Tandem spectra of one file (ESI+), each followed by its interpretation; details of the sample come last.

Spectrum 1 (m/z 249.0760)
strong (>30%): 185.060 [C12H9O2+] 157.066 [C11H9O+] 145.064 [C10H9O+]
medium (5-30%): 213.049 203.065 186.061 175.075 [C11H11O2+] 174.067 173.055 162.057 161.061 147.081 [C10H11O+] 146.068 129.070 [C10H9+] 128.059 121.065 [C8H9O+] 119.086 [C9H11+] 117.069 [C9H9+] 116.054 115.055 [C9H7+] 105.072
weak (<5%): 233.097 185.016 158.065 132.059 131.088 119.044 107.048 [C7H7O+]
Likely formula C13H12O5 ([M+H]+, ion C13H13O5+). Estimated probability 0.96. Retention time: 2.4 min.

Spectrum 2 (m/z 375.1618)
strong (>30%): 181.121 [C11H17O2+] 121.101 [C9H13+]
medium (5-30%): 182.127 181.077 163.112 [C11H15O+] 163.074 [C10H11O2+] 141.017 [C6H5O4+] 137.060 [C8H9O2+] 135.118 107.087
weak (<5%): 199.132 [C11H19O3+] 197.117 179.109 179.071 164.111 145.064 139.111 139.076 137.093 135.081 122.106 105.071
Likely formula C17H26O9 ([M+H]+, ion C17H27O9+). Estimated probability 0.90. Retention time: 2.4 min.

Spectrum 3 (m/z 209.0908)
strong (>30%): 120.080 [C8H10N+]
medium (5-30%): 121.084 104.056 103.053 [C8H7+]
weak (<5%): 133.104 107.050 103.030
Likely formula C10H12N2O3 ([M+H]+, ion C10H13N2O3+). Estimated probability 0.96. Retention time: 2.5 min.
Possible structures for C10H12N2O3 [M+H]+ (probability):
  N-carbamoylphenylalanine, NC(=O)NC(Cc1ccccc1)C(=O)O (46%)
  not listed (54%)

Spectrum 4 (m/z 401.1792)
strong (>30%): 207.137 [C13H19O2+] 189.127 [C13H17O+] 161.134 149.095 [C10H13O+] 147.083 133.101 [C10H13+]
medium (5-30%): 225.148 [C13H21O3+] 225.112 [C12H17O4+] 209.153 [C13H21O2+] 208.140 191.141 179.142 [C12H19O+] 173.133 [C13H17+] 171.117 [C13H15+] 165.090 [C10H13O2+] 161.098 153.092 151.107 147.118 [C11H15+] 141.018 [C6H5O4+] 137.095 [C9H13O+] 137.061 [C8H9O2+] 135.079 [C9H11O+] 133.065 [C9H9O+] 131.085 [C10H11+] 121.099 119.084 [C9H11+] 105.069 [C8H9+]
Likely formula C19H28O9 ([M+H]+, ion C19H29O9+). Estimated probability 0.90. Retention time: 2.7 min.

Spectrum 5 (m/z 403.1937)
strong (>30%): 209.153 [C13H21O2+] 191.142 [C13H19O+] 149.097 [C10H13O+] 133.101 [C10H13+]
medium (5-30%): 227.165 [C13H23O3+] 227.082 211.165 210.156 207.139 [C13H19O2+] 193.157 [C13H21O+] 175.149 [C13H19+] 173.133 [C13H17+] 165.092 [C10H13O2+] 163.148 [C12H19+] 161.130 153.091 [C9H13O2+] 151.109 149.131 [C11H17+] 147.118 141.019 [C6H5O4+] 135.117 [C10H15+] 135.081 [C9H11O+] 133.066 [C9H9O+] 129.091 [C7H13O2+] 121.099 109.103 107.084 95.086 [C7H11+]
Ion formula C19H31O9+; adduct and structure open. Estimated probability 0.95. Retention time: 2.8 min.

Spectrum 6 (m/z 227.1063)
strong (>30%): 133.063 [C9H9O+] 107.049 [C7H7O+] 105.068
medium (5-30%): 185.057 184.048 173.054 171.104 167.086 [C13H11+] 165.978 165.097 157.066 [C11H9O+] 156.136 155.063 154.162 151.115 147.082 135.082 134.066 133.101 131.089 123.080 [C8H11O+] 121.101 120.059 109.063 [C7H9O+] 109.050 108.051 107.082 107.009
Ion formula C15H15O2+; adduct and structure open. Estimated probability 0.91. Retention time: 3.0 min.
Possible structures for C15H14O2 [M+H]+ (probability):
  4,4'-bis(hydroxy)-alpha-methylstilbene, CC(=Cc1ccc(O)cc1)c1ccc(O)cc1 (10%)
  not listed (90%)

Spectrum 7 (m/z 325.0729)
strong (>30%): 245.117 [C15H17O3+] 151.076 [C9H11O2+] 123.043 [C7H7O2+] 107.048 [C7H7O+]
medium (5-30%): 246.120 233.035 215.019 203.001 [C7H7O5S+] 187.004 [C7H7O4S+] 164.069 161.094 153.066 152.071 136.079 135.082 133.060 124.048 121.064 [C8H9O+] 111.041 108.053 95.047
weak (<5%): 229.086 228.089 159.124 159.078 137.055 115.053 105.071 [C8H9+]
Likely formula C15H16O6S ([M+H]+, ion C15H17O6S+). Estimated probability 0.92. Retention time: 3.3 min.

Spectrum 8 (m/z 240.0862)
strong (>30%): 208.060 [C10H10NO4+] 180.065 [C9H10NO3+] 162.055 [C9H8NO2+]
medium (5-30%): 222.073 209.067 194.083 [C10H12NO3+] 190.048 [C10H8NO3+] 181.070 163.060 148.040 [C8H6NO2+] 134.060 [C8H8NO+] 120.045 [C7H6NO+] 106.065 [C7H8N+]
weak (<5%): 223.080 135.061 121.062
Ion formula C11H14NO5+; adduct and structure open. Estimated probability 1.00. Retention time: 3.4 min.

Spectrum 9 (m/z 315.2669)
strong (>30%): 315.266 [precursor] 297.257 [C22H33+] 227.180 [C17H23+] 215.178 [C16H23+] 213.165 [C16H21+] 203.179 [C15H23+] 201.163 [C15H21+] 199.148 [C15H19+] 189.165 [C14H21+] 187.149 [C14H19+] 175.148 [C13H19+] 173.132 [C13H17+] 171.119 161.133 [C12H17+] 159.115 [C12H15+] 149.133 [C11H17+] 147.118 [C11H15+] 145.101 [C11H13+] 143.084 [C11H11+] 137.133 [C10H17+] 135.114 133.101 [C10H13+] 131.082 121.101 [C9H13+] 119.084 [C9H11+] 109.101 [C8H13+] 107.085 [C8H11+] 105.071 [C8H9+]
Ion formula C22H35O+; adduct and structure open. Estimated probability 0.99. Retention time: 4.4 min.

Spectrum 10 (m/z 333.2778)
strong (>30%): 213.164 201.162 [C15H21+]
medium (5-30%): 315.272 297.256 [C22H33+] 231.175 [C16H23O+] 219.169 214.166 202.168 187.150 [C14H19+] 187.128 185.135 173.130 171.116 [C13H15+] 161.135 159.114 157.101 [C12H13+] 149.132 [C11H17+] 147.116 [C11H15+] 145.100 [C11H13+] 143.083 135.113 133.100 [C10H13+] 131.084 121.102 [C9H13+] 109.101 [C8H13+] 107.086 [C8H11+] 105.070 [C8H9+] 95.085 [C7H11+]
Ion formula C22H37O2+; adduct and structure open. Estimated probability 0.98. Retention time: 4.5 min.
Possible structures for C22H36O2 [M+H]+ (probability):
  Ganaxolone, CC(=O)C1CCC2C3CCC4CC(C)(O)CCC4(C)C3CCC12C (27%)
  not listed (73%)

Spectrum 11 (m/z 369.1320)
strong (>30%): 369.132 [precursor] 351.121 [C21H19O5+] 297.075 [C17H13O5+]
medium (5-30%): 352.125 339.123 [C20H19O5+] 333.110 [C21H17O4+] 323.126 [C20H19O4+] 298.078 281.081 [C17H13O4+] 280.072 279.064 [C17H11O4+] 268.071 267.065 [C16H11O4+]
weak (<5%): 340.123 334.111 321.110 314.077 309.108 309.075 300.061 299.083 293.081 282.085 269.076 255.063 105.032
Likely formula C21H20O6 ([M+H]+, ion C21H21O6+). Estimated probability 0.93. Retention time: 5.1 min.

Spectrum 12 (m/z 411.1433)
strong (>30%): 411.142 [precursor] 351.122 [C21H19O5+] 333.112 [C21H17O4+] 297.076 [C17H13O5+] 279.065 [C17H11O4+] 267.065 [C16H11O4+]
medium (5-30%): 369.133 [C21H21O6+] 352.124 334.116 323.124 [C20H19O4+] 321.108 309.111 [C19H17O4+] 298.079 295.059 [C17H11O5+] 293.081 [C18H13O4+] 281.077 280.070 268.068 255.065 [C15H11O4+]
weak (<5%): 339.123 320.108 310.112 299.058 294.087 256.066 251.069 205.088 105.035
Likely formula C23H22O7 ([M+H]+, ion C23H23O7+). Estimated probability 0.90. Retention time: 5.3 min.
Possible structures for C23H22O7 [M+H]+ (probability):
  CC(=O)OC(C1COc2cc(O)c3c(=O)cc(-c4ccccc4)oc3c21)C(C)(C)O (14%)
  not listed (86%)

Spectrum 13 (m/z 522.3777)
strong (>30%): 469.346 468.346 [C30H46NO3+] 466.287 465.287 379.298 [C27H39O+] 255.208 253.193 [C19H25+] 241.194 [C18H25+] 227.180 [C17H23+] 213.163 [C16H21+]
medium (5-30%): 383.328 [C27H43O+] 380.301 367.326 366.322 365.318 [C27H41+] 254.200 215.179 [C16H23+] 214.144 [C11H20NO3+] 201.164 [C15H21+] 199.147 [C15H19+] 187.148 [C14H19+] 185.131 [C14H17+] 173.133 [C13H17+] 171.116 [C13H15+] 161.128 159.116 [C12H15+] 147.117 [C11H15+] 145.101 [C11H13+]
Likely formula C30H51NO6 ([M+H]+, ion C30H52NO6+). Estimated probability 0.89. Retention time: 5.4 min.

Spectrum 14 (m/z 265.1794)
strong (>30%): 179.106 [C11H15O2+]
medium (5-30%): 245.100 233.078 215.073 207.173 [C14H23O+] 189.163 [C14H21+] 187.146 175.145 173.132 [C13H17+] 159.115 [C12H15+] 151.110 [C10H15O+] 149.097 [C10H13O+] 147.116 [C11H15+] 145.104 137.096 [C9H13O+] 135.082 [C9H11O+] 133.099 123.116 [C9H15+] 123.080 [C8H11O+] 121.099 119.084 117.070 [C9H9+] 109.099 107.083 105.066
weak (<5%): 202.077 165.092 [C10H13O2+] 149.059 [C9H9O2+]
Ion formula C16H25O3+; adduct and structure open. Estimated probability 0.93. Retention time: 5.4 min.

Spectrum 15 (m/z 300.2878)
strong (>30%): 282.278 [C18H36NO+] 264.266 [C18H34N+] 252.268 [C17H34N+] 137.059
medium (5-30%): 283.281 265.274 255.218 253.272 240.265 238.085 217.152 195.055 183.067 173.129 161.096 156.096 147.072 145.101 143.077 132.089 123.084 121.101 [C9H13+] 121.067 119.088 111.041 109.065 [C7H9O+] 105.067 95.076
Ion formula C18H38NO2+; adduct and structure open. Estimated probability 1.00. Retention time: 5.4 min.

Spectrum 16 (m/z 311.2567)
strong (>30%): 237.218 219.210 [C16H27+] 163.148 [C12H19+] 149.134 137.130 135.116 [C10H15+] 123.117 [C9H15+] 121.096 109.102 [C8H13+] 107.085 [C8H11+] 95.086 [C7H11+]
medium (5-30%): 293.249 [C19H33O2+] 275.238 [C19H31O+] 257.222 238.225 220.216 193.192 177.153 175.145 164.153 163.108 161.132 [C12H17+] 133.096 119.083 111.079 [C7H11O+] 109.061 105.072 99.080 [C6H11O+]
Ion formula C19H35O3+; adduct and structure open. Estimated probability 0.95. Retention time: 5.6 min.

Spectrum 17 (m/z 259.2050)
strong (>30%): 185.132 [C14H17+] 173.131 [C13H17+] 159.117 [C12H15+] 143.086 [C11H11+] 133.102 [C10H13+] 131.086 [C10H11+] 129.069 [C10H9+] 117.070 [C9H9+] 105.070 [C8H9+]
medium (5-30%): 241.198 213.160 199.148 [C15H19+] 186.138 183.118 171.111 159.091 157.102 [C12H13+] 145.100 [C11H13+] 145.080 142.081 133.073 132.087 128.060 119.086 [C9H11+] 115.053 [C9H7+] 107.087 106.074 95.085 [C7H11+]
Level 4: C18H27O+. Retention time: 5.7 min.

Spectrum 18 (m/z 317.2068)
strong (>30%): 317.205 [precursor]
medium (5-30%): 273.224 259.239 255.197 [C15H27O3+] 213.136 205.158 185.126 177.087 [C9H14NaO2+] 173.129 173.095 169.101 [C13H13+] 167.110 163.116 161.098 149.126 147.120 145.099 144.094 141.069 [C11H9+] 135.121 133.102 [C10H13+] 131.087 121.101 [C9H13+] 120.093 117.071 [C9H9+] 109.101 [C8H13+] 107.080 105.070 [C8H9+]
Ion formula C18H30NaO3+; adduct and structure open. This ion alone may not settle the call. Estimated probability 0.90. Retention time: 6.2 min.

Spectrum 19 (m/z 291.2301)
strong (>30%): 159.115 149.132 [C11H17+] 147.115 [C11H15+] 145.102 135.119 133.102 [C10H13+] 131.086 [C10H11+] 121.101 [C9H13+] 119.085 [C9H11+] 107.084 [C8H11+] 105.070 [C8H9+]
medium (5-30%): 291.230 [precursor] 289.221 259.209 257.196 189.127 [C13H17O+] 185.128 177.161 173.133 [C13H17+] 171.116 161.133 [C12H17+] 161.102 157.093 117.069 [C9H9+] 109.097 109.067 96.089 95.084 [C7H11+]
Ion formula C19H31O2+; adduct and structure open. Estimated probability 0.99. Retention time: 6.7 min.

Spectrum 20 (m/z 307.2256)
strong (>30%): 219.172 [C15H23O+] 105.070 [C8H9+]
medium (5-30%): 275.202 [C18H27O2+] 220.178 201.162 [C15H21+] 185.123 173.130 163.112 [C11H15O+] 161.134 159.115 151.108 149.097 147.118 145.100 [C11H13+] 135.115 [C10H15+] 135.082 133.099 131.082 125.095 [C8H13O+] 121.101 [C9H13+] 119.085 [C9H11+] 117.069 [C9H9+] 109.101 [C8H13+] 109.063 107.085 [C8H11+] 107.054 97.106 95.085 [C7H11+]
Ion formula C19H31O3+; adduct and structure open. Estimated probability 1.00. Retention time: 6.8 min.

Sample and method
Source given for the study: animalia
MS platform: maXis
Preparation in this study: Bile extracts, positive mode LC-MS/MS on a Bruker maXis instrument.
Method: positive mode LC-MS/MS, maXis
Material: bile
Title: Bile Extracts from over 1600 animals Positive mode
